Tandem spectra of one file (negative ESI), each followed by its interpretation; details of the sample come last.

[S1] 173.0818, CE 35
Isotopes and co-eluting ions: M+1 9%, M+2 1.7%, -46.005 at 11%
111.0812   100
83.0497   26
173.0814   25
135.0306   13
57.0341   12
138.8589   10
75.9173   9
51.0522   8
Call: The ion is C8H13O4-. Likely class: Fatty Acyls. tR 3.1 min.
Peak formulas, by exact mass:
- 173.0814: precursor
- 111.0812: C7H11O- loss of CH2O3
- 83.0497: C5H7O- loss of C3H6O3
- 57.0341: C3H5O- loss of C5H8O3

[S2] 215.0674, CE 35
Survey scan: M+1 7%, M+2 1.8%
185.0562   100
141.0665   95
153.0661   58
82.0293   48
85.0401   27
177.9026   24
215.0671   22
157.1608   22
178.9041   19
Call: The ion is C8H11N2O5-. Likely class: Carboxylic acids and derivatives. tR 5.2 min.
Peak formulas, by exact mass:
- 215.0671: precursor
- 185.0562: C7H9N2O4- loss of CH2O
- 153.0661: C7H9N2O2- loss of CH2O3
- 141.0665: C6H9N2O2- loss of C2H2O3
- 85.0401: C3H5N2O- loss of C5H6O4
- 82.0293: C4H4NO- loss of C4H7NO4

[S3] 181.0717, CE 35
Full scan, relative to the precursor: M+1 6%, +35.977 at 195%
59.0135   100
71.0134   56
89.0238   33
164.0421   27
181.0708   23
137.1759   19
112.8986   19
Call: The ion is C6H13O6-. tR 5.5 min.
Peak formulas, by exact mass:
- 181.0708: precursor
- 89.0238: C3H5O3- loss of C3H8O3
- 71.0134: C3H3O2- loss of C3H10O4
- 59.0135: C2H3O2- loss of C4H10O4

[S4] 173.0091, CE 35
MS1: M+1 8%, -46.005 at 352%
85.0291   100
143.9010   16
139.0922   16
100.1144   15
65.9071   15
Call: The ion is C6H5O6-. Likely class: Carboxylic acids and derivatives. tR 5.8 min.
Peak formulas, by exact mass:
- 85.0291: C4H5O2- loss of C2O4

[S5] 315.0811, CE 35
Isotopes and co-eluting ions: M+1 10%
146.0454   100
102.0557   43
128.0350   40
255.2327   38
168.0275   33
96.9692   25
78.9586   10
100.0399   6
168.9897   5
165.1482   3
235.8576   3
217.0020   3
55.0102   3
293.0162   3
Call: The ion is C10H16N2NaO8-. Likely class: Carboxylic acids and derivatives. This ion alone may not settle the call. tR 6.0 min.
Peak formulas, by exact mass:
- 168.0275: C5H7NNaO4- loss of C5H9NO4
- 146.0454: C5H8NO4- loss of C5H8NNaO4
- 128.0350: C5H6NO3- loss of C5H10NNaO5
- 102.0557: C4H8NO2-
- 100.0399: C4H6NO2-

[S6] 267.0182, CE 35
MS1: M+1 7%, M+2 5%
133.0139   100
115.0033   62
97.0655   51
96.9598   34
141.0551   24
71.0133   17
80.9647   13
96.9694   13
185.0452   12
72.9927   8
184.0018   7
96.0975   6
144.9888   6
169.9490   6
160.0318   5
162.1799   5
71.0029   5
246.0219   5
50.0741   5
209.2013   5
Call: Level 4: C8H12O8S | [M-H]-. tR 6.0 min.
Peak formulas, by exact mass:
- 185.0452: C8H9O5- loss of H2O3S
- 141.0551: C7H9O3- loss of CH2O5S
- 133.0139: C4H5O5- loss of C4H6O3S
- 115.0033: C4H3O4- loss of C4H8O4S
- 97.0655: C6H9O- loss of C2H2O7S
- 96.9598: HO4S- loss of C8H10O4
- 80.9647: HO3S- loss of C8H10O5
- 72.9927: C2HO3- loss of C6H10O5S
- 71.0133: C3H3O2- loss of C5H8O6S

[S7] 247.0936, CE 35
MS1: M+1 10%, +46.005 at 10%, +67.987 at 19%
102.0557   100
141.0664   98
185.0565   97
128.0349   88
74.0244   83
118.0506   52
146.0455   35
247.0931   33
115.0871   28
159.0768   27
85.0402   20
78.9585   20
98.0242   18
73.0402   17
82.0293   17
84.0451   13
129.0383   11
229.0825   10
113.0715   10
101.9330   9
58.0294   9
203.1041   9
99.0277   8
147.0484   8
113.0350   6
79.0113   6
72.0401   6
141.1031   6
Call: Ion C9H15N2O6-, likely [M-H]- of C9H16N2O6; structure open. Likely class: Carboxylic acids and derivatives. tR 6.1 min.
Peak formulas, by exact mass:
- 247.0931: precursor
- 229.0825: C9H13N2O5- loss of H2O
- 203.1041: C8H15N2O4- loss of CO2
- 185.0565: C7H9N2O4- loss of C2H6O2
- 159.0768: C6H11N2O3- loss of C3H4O3
- 146.0455: C5H8NO4- loss of C4H7NO2
- 141.1031: C7H13N2O- loss of C2H2O5
- 141.0664: C6H9N2O2- loss of C3H6O4
- 128.0349: C5H6NO3- loss of C4H9NO3
- 118.0506: C4H8NO3- loss of C5H7NO3
- 115.0871: C5H11N2O- loss of C4H4O5
- 113.0715: C5H9N2O- loss of C4H6O5
- 113.0350: C4H5N2O2- loss of C5H10O4
- 102.0557: C4H8NO2- loss of C5H7NO4
- 98.0242: C4H4NO2- loss of C5H11NO4
- 85.0402: C3H5N2O- loss of C6H10O5
- 84.0451: C4H6NO- loss of C5H9NO5
- 82.0293: C4H4NO- loss of C5H11NO5
- 74.0244: C2H4NO2- loss of C7H11NO4
- 73.0402: C2H5N2O- loss of C7H10O5
- 58.0294: C2H4NO- loss of C7H11NO5
Structure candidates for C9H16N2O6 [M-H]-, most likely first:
- Thr-Glu, CC(O)C(N)C(=O)NC(CCC(=O)O)C(=O)O 18%
- Glu-Thr, CC(O)C(NC(=O)C(N)CCC(=O)O)C(=O)O 12%
- something else 70%

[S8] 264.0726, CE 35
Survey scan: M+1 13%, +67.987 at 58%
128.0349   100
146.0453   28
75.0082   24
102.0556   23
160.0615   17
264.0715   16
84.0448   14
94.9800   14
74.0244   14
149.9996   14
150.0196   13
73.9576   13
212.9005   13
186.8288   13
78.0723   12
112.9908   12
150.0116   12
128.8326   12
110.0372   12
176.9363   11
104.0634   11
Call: Ion C9H14NO8-, likely [M-H]- of C9H15NO8; structure open. Likely class: Carboxylic acids and derivatives. tR 6.1 min.
Peak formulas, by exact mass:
- 264.0715: precursor
- 160.0615: C6H10NO4- loss of C3H4O4
- 150.0196: C7H4NO3- loss of C2H10O5
- 146.0453: C5H8NO4- loss of C4H6O4
- 128.0349: C5H6NO3- loss of C4H8O5
- 110.0372: C6H6O2-•
- 104.0634: C8H8-•
- 102.0556: C4H8NO2- loss of C5H6O6
- 84.0448: C4H6NO- loss of C5H8O7
- 75.0082: C2H3O3- loss of C7H11NO5
- 74.0244: C2H4NO2- loss of C7H10O6
Structure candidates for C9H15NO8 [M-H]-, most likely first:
- O=C(O)CCC(NC(=O)C(O)C(O)CO)C(=O)O (in silico) 14%
- something else 86%

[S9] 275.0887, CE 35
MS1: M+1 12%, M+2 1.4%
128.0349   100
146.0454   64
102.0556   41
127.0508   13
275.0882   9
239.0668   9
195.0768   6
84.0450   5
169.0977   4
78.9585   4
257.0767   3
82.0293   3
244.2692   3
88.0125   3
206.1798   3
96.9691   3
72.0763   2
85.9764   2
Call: The ion is C10H15N2O7-. Likely class: Carboxylic acids and derivatives. tR 6.2 min.
Peak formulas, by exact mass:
- 275.0882: precursor
- 239.0668: C10H11N2O5- loss of 2 H2O
- 195.0768: C9H11N2O3- loss of CH4O4
- 146.0454: C5H8NO4- loss of C5H7NO3
- 128.0349: C5H6NO3- loss of C5H9NO4
- 127.0508: C5H7N2O2- loss of C5H8O5
- 102.0556: C4H8NO2- loss of C6H7NO5
- 84.0450: C4H6NO- loss of C6H9NO6

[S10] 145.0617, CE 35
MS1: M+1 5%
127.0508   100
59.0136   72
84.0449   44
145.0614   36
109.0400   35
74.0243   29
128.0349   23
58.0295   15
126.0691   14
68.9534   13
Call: Ion C5H9N2O3-, likely [M-H]- of C5H10N2O3; structure open. tR 6.3 min.
Peak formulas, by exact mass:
- 145.0614: precursor
- 128.0349: C5H6NO3- loss of NH3
- 127.0508: C5H7N2O2- loss of H2O
- 109.0400: C5H5N2O- loss of 2 H2O
- 84.0449: C4H6NO- loss of CH3NO2
- 74.0243: C2H4NO2- loss of C3H5NO
- 59.0136: C2H3O2- loss of C3H6N2O
- 58.0295: C2H4NO- loss of C3H5NO2
Structure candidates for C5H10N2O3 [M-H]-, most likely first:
- Glutamine, NC(=O)CCC(N)C(=O)O 32%
- 4,4-diamino-5-oxopentanoic acid, NC(N)(C=O)CCC(=O)O 3%
- something else 65%

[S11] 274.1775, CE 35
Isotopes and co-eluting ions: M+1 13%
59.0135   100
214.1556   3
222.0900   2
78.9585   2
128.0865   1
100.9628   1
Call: The ion is C12H24N3O4-. tR 6.6 min.
Peak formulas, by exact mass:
- 59.0135: C2H3O2-

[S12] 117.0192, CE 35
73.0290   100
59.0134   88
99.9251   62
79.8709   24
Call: The ion is C4H5O4-. tR 6.8 min.
Peak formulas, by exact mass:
- 73.0290: C3H5O2- loss of CO2
- 59.0134: C2H3O2- loss of C2H2O2

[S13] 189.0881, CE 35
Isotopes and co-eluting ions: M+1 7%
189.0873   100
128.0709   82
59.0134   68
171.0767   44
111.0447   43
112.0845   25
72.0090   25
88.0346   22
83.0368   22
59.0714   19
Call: Ion C7H13N2O4-, likely [M-H]- of C7H14N2O4; structure open. Likely class: Carboxylic acids and derivatives. tR 6.9 min.
Peak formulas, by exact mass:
- 189.0873: precursor
- 171.0767: C7H11N2O3- loss of H2O
- 128.0709: C6H10NO2- loss of CH3NO2
- 111.0447: C6H7O2- loss of CH6N2O2
- 72.0090: C2H2NO2- loss of C5H11NO2
- 59.0134: C2H3O2- loss of C5H10N2O2
Structure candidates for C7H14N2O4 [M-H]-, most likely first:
- 2,6-diaminopimelic acid, NC(CCCC(N)C(=O)O)C(=O)O 42%
- 2,5-diamino-3-methylhexanedioic acid, CC(CC(N)C(=O)O)C(N)C(=O)O 19%
- 2,5-diaminoheptanedioic acid, NC(CCC(N)C(=O)O)CC(=O)O 7%
- 2,4-diaminoheptanedioic acid, NC(CCC(=O)O)CC(N)C(=O)O 3%
- something else 29%

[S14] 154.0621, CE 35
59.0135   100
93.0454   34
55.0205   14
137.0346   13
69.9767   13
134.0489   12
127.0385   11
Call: [M-H]- of C6H9N3O2: histidine, NC(Cc1c[nH]cn1)C(=O)O. Likely class: Carboxylic acids and derivatives. tR 7.0 min.
Peak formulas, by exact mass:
- 137.0346: C6H5N2O2- loss of NH3
- 127.0385: C4H5N3O2-•
- 93.0454: C5H5N2- loss of CH3NO2
- 59.0135: C2H3O2- acetate or sugar cross-ring ion
Structure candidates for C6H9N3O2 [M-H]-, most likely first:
- histidine, NC(Cc1c[nH]cn1)C(=O)O 91%
- something else 9%

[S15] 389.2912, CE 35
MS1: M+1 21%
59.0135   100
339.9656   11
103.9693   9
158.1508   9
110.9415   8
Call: The ion is C21H41O6-. tR 9.0 min.
Peak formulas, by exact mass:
- 59.0135: C2H3O2-

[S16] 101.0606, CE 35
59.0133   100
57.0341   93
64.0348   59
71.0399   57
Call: The ion is C5H9O2-. tR 10.8 min.
Peak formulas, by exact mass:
- 59.0133: C2H3O2- loss of C3H6
- 57.0341: C3H5O- loss of C2H4O

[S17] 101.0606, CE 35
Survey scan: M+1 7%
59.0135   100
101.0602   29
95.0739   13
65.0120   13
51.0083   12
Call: The ion is C5H9O2-. tR 20.7 min.
Peak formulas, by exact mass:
- 101.0602: precursor
- 59.0135: C2H3O2- loss of C3H6
Structure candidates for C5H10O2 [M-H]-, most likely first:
- Propyl acetate, CCCOC(C)=O 19%
- isovalerate, CC(C)CC(=O)O 16%
- Isopropyl acetate, CC(=O)OC(C)C 12%
- pent-4-ene-2,2-diol, C=CCC(C)(O)O 4%
- something else 49%

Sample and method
Source: Vibrio cholerae
Acquired on: Thermo Fusion Orbitrap
Study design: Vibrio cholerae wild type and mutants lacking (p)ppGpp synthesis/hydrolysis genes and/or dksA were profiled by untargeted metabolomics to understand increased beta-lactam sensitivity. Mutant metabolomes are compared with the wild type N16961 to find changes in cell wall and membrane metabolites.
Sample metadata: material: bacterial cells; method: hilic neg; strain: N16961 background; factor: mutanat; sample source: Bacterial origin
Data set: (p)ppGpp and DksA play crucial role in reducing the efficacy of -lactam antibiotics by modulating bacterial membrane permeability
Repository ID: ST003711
